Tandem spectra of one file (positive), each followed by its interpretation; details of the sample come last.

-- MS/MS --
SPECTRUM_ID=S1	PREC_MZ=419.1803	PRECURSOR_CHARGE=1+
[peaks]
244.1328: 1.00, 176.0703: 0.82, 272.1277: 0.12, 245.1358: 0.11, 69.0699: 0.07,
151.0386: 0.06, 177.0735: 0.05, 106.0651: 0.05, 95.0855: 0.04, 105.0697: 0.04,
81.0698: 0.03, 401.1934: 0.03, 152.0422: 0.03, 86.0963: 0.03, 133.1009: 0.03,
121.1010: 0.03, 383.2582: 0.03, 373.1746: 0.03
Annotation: C21H27N2O7+; most likely C21H26N2O7 as [M+H]+. No structure assigned. RT 271 s.
Peaks:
- 69.0699 = C5H9+
- 106.0651 = C7H8N+
- 151.0386 = C8H7O3+
- 176.0703 = C10H10NO2+
- 244.1328 = C15H18NO2+
- 272.1277 = C16H18NO3+

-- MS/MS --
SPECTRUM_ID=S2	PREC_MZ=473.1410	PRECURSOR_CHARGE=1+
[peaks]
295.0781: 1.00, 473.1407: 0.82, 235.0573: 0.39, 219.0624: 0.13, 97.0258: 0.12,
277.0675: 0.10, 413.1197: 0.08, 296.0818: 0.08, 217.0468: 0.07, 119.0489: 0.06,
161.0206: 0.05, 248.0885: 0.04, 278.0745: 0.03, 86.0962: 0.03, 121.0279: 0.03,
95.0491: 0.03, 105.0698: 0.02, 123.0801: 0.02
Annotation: C22H26NaO10+; most likely C22H26O10 as [M+Na]+. No structure assigned. RT 238 s.
Peaks:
- 97.0258 = C3H6NaO2+
- 119.0489 = C8H7O+
- 161.0206 = C7H6NaO3+
- 217.0468 = C10H10NaO4+
- 219.0624 = C10H12NaO4+
- 235.0573 = C10H12NaO5+
- 277.0675 = C12H14NaO6+
- 295.0781 = C12H16NaO7+
- 413.1197 = C20H22NaO8+
- 473.1407 = C22H26NaO10+ (precursor)

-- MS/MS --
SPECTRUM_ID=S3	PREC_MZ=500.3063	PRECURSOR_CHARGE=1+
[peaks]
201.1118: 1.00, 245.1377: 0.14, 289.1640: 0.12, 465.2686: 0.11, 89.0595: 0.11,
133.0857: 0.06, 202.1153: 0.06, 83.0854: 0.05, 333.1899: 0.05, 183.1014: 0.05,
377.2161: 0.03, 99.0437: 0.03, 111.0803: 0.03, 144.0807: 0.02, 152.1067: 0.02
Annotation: C22H46NO11+; most likely C22H42O11 as [M+NH4]+. No structure assigned. RT 237 s.
Peaks:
- 83.0854 = C6H11+
- 89.0595 = C4H9O2+
- 133.0857 = C6H13O3+
- 183.1014 = C10H15O3+
- 201.1118 = C10H17O4+
- 245.1377 = C12H21O5+
- 465.2686 = C22H41O10+

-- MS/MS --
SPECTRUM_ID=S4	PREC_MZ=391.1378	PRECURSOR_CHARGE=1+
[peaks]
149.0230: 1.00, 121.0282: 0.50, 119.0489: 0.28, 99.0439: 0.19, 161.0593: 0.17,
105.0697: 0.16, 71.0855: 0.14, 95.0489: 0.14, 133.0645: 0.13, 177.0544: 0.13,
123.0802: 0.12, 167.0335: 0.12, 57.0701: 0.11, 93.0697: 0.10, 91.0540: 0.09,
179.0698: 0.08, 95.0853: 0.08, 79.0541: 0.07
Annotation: The ion is C20H23O8+. RT 282 s.
Peaks:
- 57.0701 = C4H9+
- 71.0855 = C5H11+
- 79.0541 = C6H7+
- 91.0540 = C7H7+
- 93.0697 = C7H9+
- 95.0489 = C6H7O+
- 95.0853 = C7H11+
- 99.0439 = C5H7O2+
- 105.0697 = C8H9+
- 119.0489 = C8H7O+
- 121.0282 = C7H5O2+
- 123.0802 = C8H11O+
- 133.0645 = C9H9O+
- 149.0230 = C8H5O3+
- 161.0593 = C10H9O2+
- 167.0335 = C8H7O4+
- 177.0544 = C10H9O3+
- 179.0698 = C10H11O3+

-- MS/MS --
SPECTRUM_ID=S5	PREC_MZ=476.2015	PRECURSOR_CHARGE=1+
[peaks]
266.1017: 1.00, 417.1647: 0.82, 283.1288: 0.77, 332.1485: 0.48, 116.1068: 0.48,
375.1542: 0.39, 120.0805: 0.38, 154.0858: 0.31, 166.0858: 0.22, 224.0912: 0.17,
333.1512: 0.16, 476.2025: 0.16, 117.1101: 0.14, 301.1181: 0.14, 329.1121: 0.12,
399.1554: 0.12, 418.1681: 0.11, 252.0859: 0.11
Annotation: Ion formula probably C23H30N3O8+. RT 219 s.
Peaks:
- 116.1068 = C6H14NO+
- 120.0805 = C8H10N+
- 154.0858 = C8H12NO2+
- 166.0858 = C9H12NO2+
- 224.0912 = C11H14NO4+
- 252.0859 = C12H14NO5+
- 266.1017 = C13H16NO5+
- 283.1288 = C13H19N2O5+
- 301.1181 = C16H17N2O4+
- 329.1121 = C17H17N2O5+
- 332.1485 = C18H22NO5+
- 375.1542 = C19H23N2O6+
- 399.1554 = C21H23N2O6+
- 417.1647 = C21H25N2O7+
- 476.2025 = C23H30N3O8+ (precursor)

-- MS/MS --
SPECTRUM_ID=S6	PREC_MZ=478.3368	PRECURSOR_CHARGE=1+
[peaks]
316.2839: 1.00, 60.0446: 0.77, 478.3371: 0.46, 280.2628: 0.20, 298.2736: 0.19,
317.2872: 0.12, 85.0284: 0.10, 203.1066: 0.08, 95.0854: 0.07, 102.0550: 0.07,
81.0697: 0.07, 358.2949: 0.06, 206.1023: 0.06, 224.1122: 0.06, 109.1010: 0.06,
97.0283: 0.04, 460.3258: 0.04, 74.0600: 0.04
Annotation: The ion is C24H48NO8+. Class: Sphingolipids. RT 321 s.
Peaks:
- 60.0446 = C2H6NO+
- 74.0600 = C3H8NO+
- 81.0697 = C6H9+
- 85.0284 = C4H5O2+
- 95.0854 = C7H11+
- 97.0283 = C5H5O2+
- 102.0550 = C4H8NO2+
- 109.1010 = C8H13+
- 203.1066 = C13H15O2+
- 206.1023 = C8H16NO5+
- 224.1122 = C8H18NO6+
- 280.2628 = C18H34NO+
- 298.2736 = C18H36NO2+
- 316.2839 = C18H38NO3+
- 358.2949 = C20H40NO4+
- 460.3258 = C24H46NO7+
- 478.3371 = C24H48NO8+ (precursor)

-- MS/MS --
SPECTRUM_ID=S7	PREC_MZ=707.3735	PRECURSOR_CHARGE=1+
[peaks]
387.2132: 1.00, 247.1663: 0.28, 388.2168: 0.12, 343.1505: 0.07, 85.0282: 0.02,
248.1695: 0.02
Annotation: No annotation. RT 272 s.

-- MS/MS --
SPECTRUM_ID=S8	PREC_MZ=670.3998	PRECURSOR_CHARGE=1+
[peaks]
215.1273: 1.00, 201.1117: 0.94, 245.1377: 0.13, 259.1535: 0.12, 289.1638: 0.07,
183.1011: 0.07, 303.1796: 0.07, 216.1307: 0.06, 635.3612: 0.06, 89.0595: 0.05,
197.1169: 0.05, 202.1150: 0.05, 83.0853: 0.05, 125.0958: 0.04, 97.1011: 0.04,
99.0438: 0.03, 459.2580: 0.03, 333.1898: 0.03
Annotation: C31H60NO14+; most likely C31H56O14 as [M+NH4]+. No structure assigned. RT 306 s.
Candidates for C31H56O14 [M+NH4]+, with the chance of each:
- O=C(O)CCCCCCCC(=O)OCCOCCOCCOCCOCCOCCOCCOC(=O)CCCCCCC(=O)O (in silico) 19%
- something else 81%
Peaks:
- 83.0853 = C6H11+
- 89.0595 = C4H9O2+
- 125.0958 = C8H13O+
- 183.1011 = C10H15O3+
- 197.1169 = C11H17O3+
- 201.1117 = C10H17O4+
- 215.1273 = C11H19O4+
- 245.1377 = C12H21O5+
- 259.1535 = C13H23O5+
- 289.1638 = C14H25O6+
- 303.1796 = C15H27O6+
- 635.3612 = C31H55O13+

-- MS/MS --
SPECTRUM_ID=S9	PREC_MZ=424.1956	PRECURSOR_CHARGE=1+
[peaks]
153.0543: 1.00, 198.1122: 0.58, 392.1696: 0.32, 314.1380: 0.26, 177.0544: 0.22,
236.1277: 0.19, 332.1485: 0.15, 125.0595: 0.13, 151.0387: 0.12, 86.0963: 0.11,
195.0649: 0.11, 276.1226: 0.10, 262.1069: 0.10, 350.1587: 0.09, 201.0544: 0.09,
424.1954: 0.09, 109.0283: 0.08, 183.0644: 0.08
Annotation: The ion is C21H30NO8+. RT 247 s.
Peaks:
- 86.0963 = C5H12N+
- 109.0283 = C6H5O2+
- 125.0595 = C7H9O2+
- 151.0387 = C8H7O3+
- 153.0543 = C8H9O3+
- 177.0544 = C10H9O3+
- 183.0644 = C9H11O4+
- 195.0649 = C10H11O4+
- 198.1122 = C10H16NO3+
- 201.0544 = C12H9O3+
- 236.1277 = C13H18NO3+
- 262.1069 = C14H16NO4+
- 276.1226 = C15H18NO4+
- 314.1380 = C18H20NO4+
- 332.1485 = C18H22NO5+
- 350.1587 = C18H24NO6+
- 392.1696 = C20H26NO7+
- 424.1954 = C21H30NO8+ (precursor)

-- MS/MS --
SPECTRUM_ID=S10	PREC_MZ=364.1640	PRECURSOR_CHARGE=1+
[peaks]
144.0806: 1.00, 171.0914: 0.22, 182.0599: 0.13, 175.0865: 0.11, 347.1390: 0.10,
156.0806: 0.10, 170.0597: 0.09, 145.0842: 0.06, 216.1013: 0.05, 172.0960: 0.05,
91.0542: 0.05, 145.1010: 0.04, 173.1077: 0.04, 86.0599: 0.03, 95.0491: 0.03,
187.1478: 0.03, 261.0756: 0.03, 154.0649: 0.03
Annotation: C21H22N3O3+; most likely C21H21N3O3 as [M+H]+. No structure assigned. RT 226 s.
Candidates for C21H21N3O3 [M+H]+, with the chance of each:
- O=C(O)C(Cc1ccccc1)NC(=O)C1Cc2c([nH]c3ccccc23)CN1 (in silico) 15%
- O=C(O)C(Cc1ccccc1)NC(=O)N1CCc2c([nH]c3ccccc23)C1 4%
- something else 81%
Peaks:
- 91.0542 = C7H7+
- 144.0806 = C10H10N+
- 156.0806 = C11H10N+
- 170.0597 = C11H8NO+
- 171.0914 = C11H11N2+
- 175.0865 = C10H11N2O+
- 182.0599 = C12H8NO+
- 216.1013 = C13H14NO2+
- 347.1390 = C21H19N2O3+

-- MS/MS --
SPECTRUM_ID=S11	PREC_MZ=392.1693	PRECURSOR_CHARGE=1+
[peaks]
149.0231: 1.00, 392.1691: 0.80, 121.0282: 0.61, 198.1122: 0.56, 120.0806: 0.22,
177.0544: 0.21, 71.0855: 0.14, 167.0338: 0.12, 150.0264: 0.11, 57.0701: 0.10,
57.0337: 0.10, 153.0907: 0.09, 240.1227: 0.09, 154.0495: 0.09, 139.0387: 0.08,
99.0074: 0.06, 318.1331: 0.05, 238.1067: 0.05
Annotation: C20H26NO7+; most likely C20H25NO7 as [M+H]+. No structure assigned. RT 253 s.
Peaks:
- 57.0337 = C3H5O+
- 57.0701 = C4H9+
- 71.0855 = C5H11+
- 99.0074 = C4H3O3+
- 120.0806 = C8H10N+
- 121.0282 = C7H5O2+
- 139.0387 = C7H7O3+
- 149.0231 = C8H5O3+
- 153.0907 = C9H13O2+
- 154.0495 = C7H8NO3+
- 167.0338 = C8H7O4+
- 177.0544 = C10H9O3+
- 198.1122 = C10H16NO3+
- 238.1067 = C12H16NO4+
- 240.1227 = C12H18NO4+
- 318.1331 = C17H20NO5+
- 392.1691 = C20H26NO7+ (precursor)

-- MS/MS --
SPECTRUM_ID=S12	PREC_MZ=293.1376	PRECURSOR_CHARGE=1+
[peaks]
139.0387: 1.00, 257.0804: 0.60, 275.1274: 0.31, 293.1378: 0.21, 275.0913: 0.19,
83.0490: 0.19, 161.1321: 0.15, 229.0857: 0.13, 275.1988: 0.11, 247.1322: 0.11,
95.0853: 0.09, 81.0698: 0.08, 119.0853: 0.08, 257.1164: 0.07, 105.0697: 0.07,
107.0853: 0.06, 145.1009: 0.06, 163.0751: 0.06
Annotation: The ion is C16H21O5+. RT 277 s.
Peaks:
- 81.0698 = C6H9+
- 83.0490 = C5H7O+
- 95.0853 = C7H11+
- 105.0697 = C8H9+
- 107.0853 = C8H11+
- 119.0853 = C9H11+
- 139.0387 = C7H7O3+
- 145.1009 = C11H13+
- 161.1321 = C12H17+
- 163.0751 = C10H11O2+
- 229.0857 = C14H13O3+
- 247.1322 = C15H19O3+
- 257.1164 = C16H17O3+
- 275.1274 = C16H19O4+
- 293.1378 = C16H21O5+ (precursor)

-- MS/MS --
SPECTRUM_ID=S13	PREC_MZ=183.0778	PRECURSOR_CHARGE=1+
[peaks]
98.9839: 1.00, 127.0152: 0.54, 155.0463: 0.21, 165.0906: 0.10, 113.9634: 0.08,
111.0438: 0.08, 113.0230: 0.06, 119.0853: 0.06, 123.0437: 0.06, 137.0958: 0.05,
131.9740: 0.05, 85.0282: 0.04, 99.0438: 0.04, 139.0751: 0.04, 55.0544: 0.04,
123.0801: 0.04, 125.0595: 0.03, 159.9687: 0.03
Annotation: C6H15O4P, seen as [M+H]+; assigned to Triethyl phosphate, CCOP(=O)(OCC)OCC. RT 208 s.
Candidates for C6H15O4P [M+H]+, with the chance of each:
- Triethyl phosphate, CCOP(=O)(OCC)OCC 93%
- something else 7%
Peaks:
- 98.9839 = H4O4P+
- 127.0152 = C2H8O4P+
- 155.0463 = C4H12O4P+

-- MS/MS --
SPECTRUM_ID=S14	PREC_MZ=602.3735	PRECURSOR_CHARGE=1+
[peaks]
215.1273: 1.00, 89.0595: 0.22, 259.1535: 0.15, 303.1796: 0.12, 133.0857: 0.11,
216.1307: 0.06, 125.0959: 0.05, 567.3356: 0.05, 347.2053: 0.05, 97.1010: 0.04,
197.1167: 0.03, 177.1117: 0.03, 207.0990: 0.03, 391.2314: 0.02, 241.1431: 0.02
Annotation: C27H56NO13+; most likely C27H52O13 as [M+NH4]+. No structure assigned. RT 260 s.
Candidates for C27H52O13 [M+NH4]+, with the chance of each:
- O=C(O)CCCCCCCC(=O)OCCOCCOCCOCCOCCOCCOCCOCCOCCO (in silico) 15%
- O=C(CCCCCCCC(=O)OCCOCCOCCOCCOCCO)OCCOCCOCCOCCO (in silico) 7%
- something else 78%
Peaks:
- 89.0595 = C4H9O2+
- 97.1010 = C7H13+
- 125.0959 = C8H13O+
- 133.0857 = C6H13O3+
- 215.1273 = C11H19O4+
- 259.1535 = C13H23O5+
- 303.1796 = C15H27O6+
- 567.3356 = C27H51O12+

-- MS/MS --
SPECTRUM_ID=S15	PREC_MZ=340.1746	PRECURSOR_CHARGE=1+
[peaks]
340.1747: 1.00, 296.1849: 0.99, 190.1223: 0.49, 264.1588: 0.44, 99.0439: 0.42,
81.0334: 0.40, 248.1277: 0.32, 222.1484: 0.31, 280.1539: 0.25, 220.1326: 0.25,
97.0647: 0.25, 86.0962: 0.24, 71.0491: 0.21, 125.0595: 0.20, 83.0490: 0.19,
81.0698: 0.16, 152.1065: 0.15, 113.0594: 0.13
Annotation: The ion is C17H26NO6+. RT 266 s.
Peaks:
- 71.0491 = C4H7O+
- 81.0334 = C5H5O+
- 81.0698 = C6H9+
- 83.0490 = C5H7O+
- 86.0962 = C5H12N+
- 97.0647 = C6H9O+
- 99.0439 = C5H7O2+
- 113.0594 = C6H9O2+
- 125.0595 = C7H9O2+
- 152.1065 = C9H14NO+
- 190.1223 = C12H16NO+
- 220.1326 = C13H18NO2+
- 222.1484 = C13H20NO2+
- 248.1277 = C14H18NO3+
- 264.1588 = C15H22NO3+
- 280.1539 = C15H22NO4+
- 296.1849 = C16H26NO4+
- 340.1747 = C17H26NO6+ (precursor)

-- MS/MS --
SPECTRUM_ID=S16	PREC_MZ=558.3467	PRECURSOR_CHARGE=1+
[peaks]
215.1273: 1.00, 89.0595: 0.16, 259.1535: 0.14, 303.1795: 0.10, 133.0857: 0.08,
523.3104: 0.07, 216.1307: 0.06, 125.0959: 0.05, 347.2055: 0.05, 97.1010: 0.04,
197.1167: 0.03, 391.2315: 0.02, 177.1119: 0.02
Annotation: C25H52NO12+; most likely C25H48O12 as [M+NH4]+. No structure assigned. RT 257 s.
Candidates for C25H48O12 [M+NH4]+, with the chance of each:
- O=C(O)CCCCCCCC(=O)OCCOCCOCCOCCOCCOCCOCCOCCO (in silico) 13%
- O=C(CCCCCCCC(=O)OCCOCCOCCOCCO)OCCOCCOCCOCCO (in silico) 9%
- something else 78%
Peaks:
- 89.0595 = C4H9O2+
- 97.1010 = C7H13+
- 125.0959 = C8H13O+
- 133.0857 = C6H13O3+
- 215.1273 = C11H19O4+
- 259.1535 = C13H23O5+
- 303.1795 = C15H27O6+
- 523.3104 = C25H47O11+

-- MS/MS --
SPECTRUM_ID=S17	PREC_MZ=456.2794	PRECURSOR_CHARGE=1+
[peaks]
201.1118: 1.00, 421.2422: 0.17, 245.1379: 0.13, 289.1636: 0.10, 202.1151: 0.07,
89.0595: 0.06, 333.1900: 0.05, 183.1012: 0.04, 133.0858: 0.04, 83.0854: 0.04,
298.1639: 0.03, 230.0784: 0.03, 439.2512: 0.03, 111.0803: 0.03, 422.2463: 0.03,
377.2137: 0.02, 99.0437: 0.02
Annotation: C20H42NO10+; most likely C20H38O10 as [M+NH4]+. No structure assigned. RT 233 s.
Candidates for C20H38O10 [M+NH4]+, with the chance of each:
- O=C(O)CCCCCCC(=O)OCCOCCOCCOCCOCCOCCO (in silico) 18%
- something else 82%
Peaks:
- 89.0595 = C4H9O2+
- 183.1012 = C10H15O3+
- 201.1118 = C10H17O4+
- 245.1379 = C12H21O5+
- 421.2422 = C20H37O9+

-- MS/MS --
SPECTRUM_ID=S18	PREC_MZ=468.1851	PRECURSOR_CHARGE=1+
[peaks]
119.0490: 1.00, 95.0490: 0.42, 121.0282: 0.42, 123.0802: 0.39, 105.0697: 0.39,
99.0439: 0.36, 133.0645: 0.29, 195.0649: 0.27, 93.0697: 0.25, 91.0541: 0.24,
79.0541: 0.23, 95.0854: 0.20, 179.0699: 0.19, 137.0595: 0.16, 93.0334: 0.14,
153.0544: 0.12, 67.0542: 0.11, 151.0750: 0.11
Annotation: C22H30NO10+; most likely C22H26O10 as [M+NH4]+. No structure assigned. RT 282 s.
Peaks:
- 67.0542 = C5H7+
- 79.0541 = C6H7+
- 91.0541 = C7H7+
- 93.0334 = C6H5O+
- 93.0697 = C7H9+
- 95.0490 = C6H7O+
- 95.0854 = C7H11+
- 99.0439 = C5H7O2+
- 105.0697 = C8H9+
- 119.0490 = C8H7O+
- 121.0282 = C7H5O2+
- 123.0802 = C8H11O+
- 133.0645 = C9H9O+
- 137.0595 = C8H9O2+
- 151.0750 = C9H11O2+
- 153.0544 = C8H9O3+
- 179.0699 = C10H11O3+
- 195.0649 = C10H11O4+

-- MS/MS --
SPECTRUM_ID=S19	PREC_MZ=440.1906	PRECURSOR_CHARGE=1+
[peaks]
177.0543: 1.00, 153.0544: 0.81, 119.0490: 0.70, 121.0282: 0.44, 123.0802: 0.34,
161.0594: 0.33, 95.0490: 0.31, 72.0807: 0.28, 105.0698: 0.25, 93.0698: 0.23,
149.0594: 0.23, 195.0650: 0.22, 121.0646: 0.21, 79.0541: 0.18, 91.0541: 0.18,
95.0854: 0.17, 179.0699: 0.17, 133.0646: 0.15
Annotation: The ion is C21H30NO9+. RT 240 s.
Peaks:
- 79.0541 = C6H7+
- 91.0541 = C7H7+
- 93.0698 = C7H9+
- 95.0490 = C6H7O+
- 95.0854 = C7H11+
- 105.0698 = C8H9+
- 119.0490 = C8H7O+
- 121.0282 = C7H5O2+
- 121.0646 = C8H9O+
- 123.0802 = C8H11O+
- 133.0646 = C9H9O+
- 149.0594 = C9H9O2+
- 153.0544 = C8H9O3+
- 161.0594 = C10H9O2+
- 177.0543 = C10H9O3+
- 179.0699 = C10H11O3+
- 195.0650 = C10H11O4+

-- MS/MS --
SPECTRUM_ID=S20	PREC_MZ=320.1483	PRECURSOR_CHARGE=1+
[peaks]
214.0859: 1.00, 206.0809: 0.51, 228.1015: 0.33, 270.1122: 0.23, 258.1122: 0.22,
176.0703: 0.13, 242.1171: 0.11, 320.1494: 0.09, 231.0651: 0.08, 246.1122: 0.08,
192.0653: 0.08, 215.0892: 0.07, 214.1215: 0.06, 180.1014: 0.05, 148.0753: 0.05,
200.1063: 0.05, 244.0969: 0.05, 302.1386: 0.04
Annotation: Ion formula probably C17H22NO5+. RT 283 s.
Peaks:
- 148.0753 = C9H10NO+
- 176.0703 = C10H10NO2+
- 180.1014 = C10H14NO2+
- 192.0653 = C10H10NO3+
- 200.1063 = C13H14NO+
- 206.0809 = C11H12NO3+
- 214.0859 = C13H12NO2+
- 214.1215 = C14H16NO+
- 228.1015 = C14H14NO2+
- 231.0651 = C13H11O4+
- 242.1171 = C15H16NO2+
- 244.0969 = C14H14NO3+
- 246.1122 = C14H16NO3+
- 258.1122 = C15H16NO3+
- 270.1122 = C16H16NO3+
- 302.1386 = C17H20NO4+
- 320.1494 = C17H22NO5+ (precursor)

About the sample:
Sample origin: Alternaria
Mass spectrometer: Q Exactive
Method: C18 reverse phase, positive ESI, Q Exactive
Time: 3 weeks
Extract: ethyl acetate
Material: fungal culture extract
Study: Chemical and Genetic Fungal Diversity
Keywords: LCMS, ALTERNARIA
MassIVE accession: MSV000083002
